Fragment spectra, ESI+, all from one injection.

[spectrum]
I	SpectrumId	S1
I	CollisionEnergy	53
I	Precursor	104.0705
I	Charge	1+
58.0655 (100) C3H8N+ (CH2O2 lost)
60.0811 (15) C3H10N+ (CO2 lost)
87.0441 (10) C4H7O2+ (NH3 lost)
104.0708 (18) C4H10NO2+ (precursor)
ID: C4H10NO2+; most likely C4H9NO2 as [M+H]+. No structure assigned. Likely class: Carboxylic acids and derivatives. Eluted at 25.6 min.
Possible structures for C4H9NO2 [M+H]+ (probability): 0.14 2-aminobutyric acid, CCC(N)C(=O)O | 0.86 none of these

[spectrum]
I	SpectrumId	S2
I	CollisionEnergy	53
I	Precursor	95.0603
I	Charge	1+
54.0343 (100) C3H4N+ (C2H3N lost)
ID: The ion is C5H7N2+. Eluted at 26.1 min.

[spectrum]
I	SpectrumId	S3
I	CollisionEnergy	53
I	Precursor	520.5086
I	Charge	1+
55.0547 (25) C4H7+
67.0545 (10) C5H7+
79.0543 (15) C6H7+
82.0648 (14) C5H8N+
92.0031 (54)
95.0495 (12) C6H7O+
195.0724 (11)
264.2686 (36) C18H34N+
265.2396 (11)
520.5092 (100) C34H66NO2+ (precursor)
ID: Cer 18:1;O2/16:0, C34H67NO3, [M+H-H2O]+; ceramide by its class-specific fragments. Eluted at 25.9 min.

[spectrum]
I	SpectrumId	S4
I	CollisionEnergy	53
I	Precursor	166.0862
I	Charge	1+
91.0541 (8) C7H7+ benzyl/tropylium
92.0011 (13)
93.0699 (5) C7H9+ (C2H3NO2 lost)
95.0491 (9) C6H7O+ (C3H5NO lost)
96.0808 (4)
103.0543 (45) C8H7+ (CH5NO2 lost)
120.0809 (100) C8H10N+ phenylalanine immonium
ID: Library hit: Phenylalanine; C9H11NO2; [M+H]+; C(N)(Cc1ccccc1)C(=O)O. Class: Organic acids and derivatives > Carboxylic acids and derivatives. Eluted at 26.2 min.

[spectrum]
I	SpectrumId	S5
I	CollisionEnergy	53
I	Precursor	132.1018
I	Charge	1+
69.0700 (7) C5H9+ (CH5NO2 lost)
80.9291 (4)
86.0965 (100) C5H12N+ (CH2O2 lost)
87.0440 (5) C4H7O2+ (C2H7N lost)
90.0551 (7) C3H8NO2+ (C3H6 lost)
126.1273 (3)
132.1017 (7) C6H14NO2+ (precursor)
ID: C6H14NO2+; most likely C6H13NO2 as [M+H]+. No structure assigned. Likely class: Carboxylic acids and derivatives. Eluted at 25.7 min.
Possible structures for C6H13NO2 [M+H]+ (probability): 0.10 2-(propylamino)propanoic acid, CCCNC(C)C(=O)O | 0.09 Leucine, CC(C)CC(N)C(=O)O | 0.81 none of these

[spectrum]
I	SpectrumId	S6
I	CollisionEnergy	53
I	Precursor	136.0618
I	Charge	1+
91.0546 (5)
92.0246 (9) C4H2N3+ (CH4N2 lost)
119.0358 (19) C5H3N4+ (NH3 lost)
136.0619 (100) C5H6N5+ (precursor)
ID: The ion is C5H6N5+. Eluted at 25.5 min.

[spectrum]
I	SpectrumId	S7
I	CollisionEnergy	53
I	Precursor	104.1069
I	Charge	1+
58.0655 (100) C3H8N+ (C2H6O lost)
60.0811 (14) C3H10N+ (C2H4O lost)
86.0604 (4)
87.0441 (6)
104.1070 (52) C5H14NO+ (precursor)
ID: The ion is C5H14NO+. Likely class: Organonitrogen compounds. Eluted at 26.0 min.

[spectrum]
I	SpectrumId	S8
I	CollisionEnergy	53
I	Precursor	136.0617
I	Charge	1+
51.9819 (5)
54.9122 (4)
92.0238 (6) C4H2N3+ (CH4N2 lost)
93.1008 (5)
119.0353 (30) C5H3N4+ (NH3 lost)
136.0619 (100) C5H6N5+ (precursor)
ID: The ion is C5H6N5+. Likely class: Imidazopyrimidines. Eluted at 25.9 min.

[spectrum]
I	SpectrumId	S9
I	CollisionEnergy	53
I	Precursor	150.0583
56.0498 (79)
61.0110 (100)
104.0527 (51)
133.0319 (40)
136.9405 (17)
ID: Unassigned. Eluted at 25.5 min.

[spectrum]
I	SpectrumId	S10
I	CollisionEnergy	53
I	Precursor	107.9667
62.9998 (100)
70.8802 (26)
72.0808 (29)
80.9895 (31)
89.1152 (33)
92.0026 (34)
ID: Unassigned. Eluted at 25.7 min.

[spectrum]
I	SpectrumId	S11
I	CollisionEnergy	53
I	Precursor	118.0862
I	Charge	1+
52.0186 (100) C3H2N+ (C2H10O2 lost)
54.0050 (20)
56.0497 (44) C3H6N+ (C2H6O2 lost)
74.0601 (89) C3H8NO+ (C2H4O lost)
79.0291 (74)
103.0544 (29)
112.8705 (22)
114.0354 (24)
ID: The ion is C5H12NO2+. Eluted at 26.1 min.

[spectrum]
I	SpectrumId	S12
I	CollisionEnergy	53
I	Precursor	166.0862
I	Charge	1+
91.0543 (4) C7H7+ benzyl/tropylium
92.0023 (3)
93.0055 (3)
93.0704 (4) C7H9+ (C2H3NO2 lost)
95.0492 (12) C6H7O+ (C3H5NO lost)
103.0544 (35) C8H7+ (CH5NO2 lost)
105.0447 (3)
120.0809 (100) C8H10N+ phenylalanine immonium
158.7999 (4)
166.0822 (6)
ID: Level 2: Phenylalanine | C9H11NO2 | [M+H]+ | NC(Cc1ccccc1)C(=O)O. Class: Organic acids and derivatives / Carboxylic acids and derivatives. Eluted at 25.8 min.

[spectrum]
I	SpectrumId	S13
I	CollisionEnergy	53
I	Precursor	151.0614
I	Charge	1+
55.0294 (6) C2H3N2+ (C4H4N2O lost)
79.0291 (3) C4H3N2+ (C2H4N2O lost)
82.0399 (3) C3H4N3+ (C3H3NO lost)
94.0400 (3) C4H4N3+ (C2H3NO lost)
106.0400 (3) C5H4N3+ (CH3NO lost)
108.0555 (3) C5H6N3+ (HNCO lost)
110.0350 (10) C4H4N3O+ (C2H3N lost)
124.0507 (4) C5H6N3O+ (HCN lost)
133.0510 (7) C6H5N4+ (H2O lost)
151.0616 (100) C6H7N4O+ (precursor)
ID: The ion is C6H7N4O+. Likely class: Imidazopyrimidines. Eluted at 25.9 min.

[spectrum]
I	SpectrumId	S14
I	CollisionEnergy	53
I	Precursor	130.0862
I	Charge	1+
57.0702 (16) C4H9+ (C2H3NO2 lost)
70.0654 (4) C4H8N+ (C2H4O2 lost)
71.0129 (80) C3H3O2+ (C3H9N lost)
74.0966 (18) C4H12N+ (C2O2 lost)
84.0808 (26) C5H10N+ (CH2O2 lost)
85.0396 (9)
88.0394 (100) C3H6NO2+ (C3H6 lost)
89.0790 (4)
102.0909 (3)
130.0863 (7) C6H12NO2+ (precursor)
ID: C6H12NO2+; most likely C6H11NO2 as [M+H]+. No structure assigned. Eluted at 25.9 min.
Possible structures for C6H11NO2 [M+H]+ (probability): 0.09 CC(C)NC(=O)C=CO (in silico) | 0.03 3-propoxyprop-2-enamide, CCCOC=CC(N)=O | 0.03 3-hydroxy-N-propylprop-2-enamide, CCCNC(=O)C=CO | 0.85 none of these

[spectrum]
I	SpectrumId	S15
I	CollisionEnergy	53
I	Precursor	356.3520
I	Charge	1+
57.0702 (7) C4H9+
70.0653 (12) C4H8N+
72.0809 (81) C4H10N+
90.0914 (25) C4H12NO+
92.0010 (7)
311.2949 (16) C20H39O2+ (C2H7N lost)
356.3523 (100) C22H46NO2+ (precursor)
ID: C22H46NO2+; most likely C22H45NO2 as [M+H]+. No structure assigned. Likely class: Fatty Acyls. Eluted at 25.7 min.
Possible structures for C22H45NO2 [M+H]+ (probability): 0.28 2-(dimethylamino)ethyl octadecanoate, CCCCCCCCCCCCCCCCCC(=O)OCCN(C)C | 0.04 1-(dimethylamino)ethyl octadecanoate, CCCCCCCCCCCCCCCCCC(=O)OC(C)N(C)C | 0.68 none of these

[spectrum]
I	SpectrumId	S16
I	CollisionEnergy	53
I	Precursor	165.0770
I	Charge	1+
54.0342 (3) C3H4N+
69.0447 (7) C3H5N2+ (C4H4N2O lost)
77.0912 (4)
81.0448 (5) C4H5N2+ (C3H4N2O lost)
82.9445 (3)
96.0556 (5) C4H6N3+ (C3H3NO lost)
108.0559 (7) C5H6N3+ (C2H3NO lost)
124.0506 (9) C5H6N3O+ (C2H3N lost)
126.0668 (3) C5H8N3O+ (C2HN lost)
165.0773 (100) C7H9N4O+ (precursor)
ID: The ion is C7H9N4O+. Likely class: Imidazopyrimidines. Eluted at 26.2 min.

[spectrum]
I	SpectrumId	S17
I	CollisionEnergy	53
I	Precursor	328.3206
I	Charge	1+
56.0500 (7) C3H6N+
57.0705 (14) C4H9+
70.0654 (12) C4H8N+
71.0857 (7) C5H11+
72.0809 (90) C4H10N+
85.1011 (4) C6H13+
90.0915 (21) C4H12NO+
154.9623 (4)
283.2635 (22) C18H35O2+ (C2H7N lost)
328.3214 (100) C20H42NO2+ (precursor)
ID: C20H42NO2+; most likely C20H41NO2 as [M+H]+. No structure assigned. Likely class: Fatty Acyls. Eluted at 26.3 min.
Possible structures for C20H41NO2 [M+H]+ (probability): 0.16 2-(dimethylamino)ethyl hexadecanoate, CCCCCCCCCCCCCCCC(=O)OCCN(C)C | 0.09 1-(dimethylamino)ethyl hexadecanoate, CCCCCCCCCCCCCCCC(=O)OC(C)N(C)C | 0.75 none of these

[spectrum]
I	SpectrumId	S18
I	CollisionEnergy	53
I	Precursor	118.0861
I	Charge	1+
52.0185 (100) C3H2N+ (C2H10O2 lost)
56.0498 (48) C3H6N+ (C2H6O2 lost)
64.9355 (12)
74.0602 (78) C3H8NO+ (C2H4O lost)
79.0291 (50)
83.9068 (16)
84.0805 (15)
102.0549 (36) C4H8NO2+ (CH4 lost)
103.0545 (16)
ID: The ion is C5H12NO2+. Eluted at 25.7 min.

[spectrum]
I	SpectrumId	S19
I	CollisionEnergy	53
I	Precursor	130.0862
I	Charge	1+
53.0027 (4) C3HO+ (C3H11NO lost)
57.0703 (23) C4H9+ (C2H3NO2 lost)
71.0129 (70) C3H3O2+ (C3H9N lost)
71.0606 (5)
74.0965 (12) C4H12N+ (C2O2 lost)
84.0808 (29) C5H10N+ (CH2O2 lost)
85.0399 (5)
88.0394 (100) C3H6NO2+ (C3H6 lost)
89.0788 (4)
130.0865 (11) C6H12NO2+ (precursor)
ID: C6H12NO2+; most likely C6H11NO2 as [M+H]+. No structure assigned. Eluted at 25.6 min.
Possible structures for C6H11NO2 [M+H]+ (probability): 0.09 CC(C)NC(=O)C=CO (in silico) | 0.03 3-propoxyprop-2-enamide, CCCOC=CC(N)=O | 0.03 3-hydroxy-N-propylprop-2-enamide, CCCNC(=O)C=CO | 0.85 none of these

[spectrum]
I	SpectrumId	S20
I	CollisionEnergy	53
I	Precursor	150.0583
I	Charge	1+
51.9750 (16)
56.0498 (92) C3H6N+ (C2H6O2S lost)
61.0109 (100) C2H5S+ (C3H7NO2 lost)
74.0937 (15)
87.0264 (18) C4H7S+ (CH5NO2 lost)
92.0050 (21)
102.0548 (21) C4H8NO2+ (CH4S lost)
104.0527 (66) C4H10NS+ (CH2O2 lost)
133.0319 (34) C5H9O2S+ (NH3 lost)
ID: Methionine, C5H11NO2S, [M+H]+, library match (level 2). SMILES CSCCC(N)C(=O)O. Belongs to Organic acids and derivatives > Carboxylic acids and derivatives. Eluted at 26.3 min.

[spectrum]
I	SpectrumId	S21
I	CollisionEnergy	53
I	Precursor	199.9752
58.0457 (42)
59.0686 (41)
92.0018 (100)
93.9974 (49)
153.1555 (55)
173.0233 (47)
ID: Unassigned. Eluted at 26.2 min.

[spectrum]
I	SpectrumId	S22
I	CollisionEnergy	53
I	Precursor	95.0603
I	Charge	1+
54.0343 (100) C3H4N+ (C2H3N lost)
ID: The ion is C5H7N2+. Eluted at 25.7 min.

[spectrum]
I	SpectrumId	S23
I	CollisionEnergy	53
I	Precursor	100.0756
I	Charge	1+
56.0497 (4) C3H6N+ (C2H4O lost)
58.0654 (13) C3H8N+ (C2H2O lost)
58.0681 (3)
61.0287 (20)
61.0399 (86)
71.0529 (3)
72.0445 (31) C3H6NO+ (C2H4 lost)
86.0602 (5) C4H8NO+ (CH2 lost)
87.0679 (100)
92.0014 (4)
ID: The ion is C5H10NO+. Eluted at 25.8 min.

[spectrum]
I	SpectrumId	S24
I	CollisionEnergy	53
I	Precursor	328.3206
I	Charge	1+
57.0702 (12) C4H9+
67.0542 (6) C5H7+
70.0652 (9) C4H8N+
71.0857 (7) C5H11+
72.0809 (83) C4H10N+
76.0321 (3)
90.0914 (17) C4H12NO+
195.1384 (3)
283.2636 (20) C18H35O2+ (C2H7N lost)
328.3210 (100) C20H42NO2+ (precursor)
ID: C20H42NO2+; most likely C20H41NO2 as [M+H]+. No structure assigned. Likely class: Fatty Acyls. Eluted at 25.9 min.
Possible structures for C20H41NO2 [M+H]+ (probability): 0.16 2-(dimethylamino)ethyl hexadecanoate, CCCCCCCCCCCCCCCC(=O)OCCN(C)C | 0.09 1-(dimethylamino)ethyl hexadecanoate, CCCCCCCCCCCCCCCC(=O)OC(C)N(C)C | 0.75 none of these

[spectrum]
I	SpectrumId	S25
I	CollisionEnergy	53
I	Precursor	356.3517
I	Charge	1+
57.0702 (10) C4H9+
70.0653 (14) C4H8N+
71.0858 (6) C5H11+
72.0809 (79) C4H10N+
90.0915 (20) C4H12NO+
92.0011 (7)
311.2933 (19)
322.0372 (5)
322.7724 (6)
356.3521 (100) C22H46NO2+ (precursor)
ID: C22H46NO2+; most likely C22H45NO2 as [M+H]+. No structure assigned. Likely class: Fatty Acyls. Eluted at 26.1 min.
Possible structures for C22H45NO2 [M+H]+ (probability): 0.28 2-(dimethylamino)ethyl octadecanoate, CCCCCCCCCCCCCCCCCC(=O)OCCN(C)C | 0.04 1-(dimethylamino)ethyl octadecanoate, CCCCCCCCCCCCCCCCCC(=O)OC(C)N(C)C | 0.68 none of these

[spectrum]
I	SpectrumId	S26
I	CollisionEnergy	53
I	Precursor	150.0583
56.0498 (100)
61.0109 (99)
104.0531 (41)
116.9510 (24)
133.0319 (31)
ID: No annotation. Eluted at 25.9 min.

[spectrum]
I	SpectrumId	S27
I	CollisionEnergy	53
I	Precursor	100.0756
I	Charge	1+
58.0656 (15) C3H8N+ (C2H2O lost)
60.0447 (4)
61.0288 (27)
61.0400 (99)
70.0652 (6) C4H8N+ (CH2O lost)
72.0445 (31) C3H6NO+ (C2H4 lost)
74.0966 (4)
79.0288 (4)
87.0680 (100)
90.0238 (4)
ID: The ion is C5H10NO+. Eluted at 26.2 min.

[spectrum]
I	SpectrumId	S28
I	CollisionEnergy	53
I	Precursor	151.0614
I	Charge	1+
55.0295 (5) C2H3N2+ (C4H4N2O lost)
69.0448 (4) C3H5N2+ (C3H2N2O lost)
82.0399 (4) C3H4N3+ (C3H3NO lost)
94.0401 (5) C4H4N3+ (C2H3NO lost)
106.0401 (4) C5H4N3+ (CH3NO lost)
108.0555 (3) C5H6N3+ (HNCO lost)
110.0349 (11) C4H4N3O+ (C2H3N lost)
124.0506 (5) C5H6N3O+ (HCN lost)
133.0509 (7) C6H5N4+ (H2O lost)
151.0615 (100) C6H7N4O+ (precursor)
ID: The ion is C6H7N4O+. Likely class: Imidazopyrimidines. Eluted at 25.6 min.

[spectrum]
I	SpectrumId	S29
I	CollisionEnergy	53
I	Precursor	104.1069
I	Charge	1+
58.0655 (100) C3H8N+ (C2H6O lost)
60.0811 (14) C3H10N+ (C2H4O lost)
86.0602 (5)
87.0441 (8)
104.1071 (57) C5H14NO+ (precursor)
ID: The ion is C5H14NO+. Likely class: Organonitrogen compounds. Eluted at 25.6 min.

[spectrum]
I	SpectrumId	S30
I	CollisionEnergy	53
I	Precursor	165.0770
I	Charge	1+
54.0342 (2) C3H4N+
69.0447 (6) C3H5N2+ (C4H4N2O lost)
77.0912 (5)
81.0446 (7) C4H5N2+ (C3H4N2O lost)
108.0556 (8) C5H6N3+ (C2H3NO lost)
124.0507 (8) C5H6N3O+ (C2H3N lost)
165.0772 (100) C7H9N4O+ (precursor)
ID: The ion is C7H9N4O+. Likely class: Imidazopyrimidines. Eluted at 25.8 min.

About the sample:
MS platform: Thermo Q Exactive Orbitrap
Run type: pooled QC
Sample metadata: sample source: Quality Control; material: Duodenum; chromatography: HILIC; Merck SeQuant ZIC-HILIC (150 x 2.1 mm, 5 µm); treatment group: Quality Control
Study: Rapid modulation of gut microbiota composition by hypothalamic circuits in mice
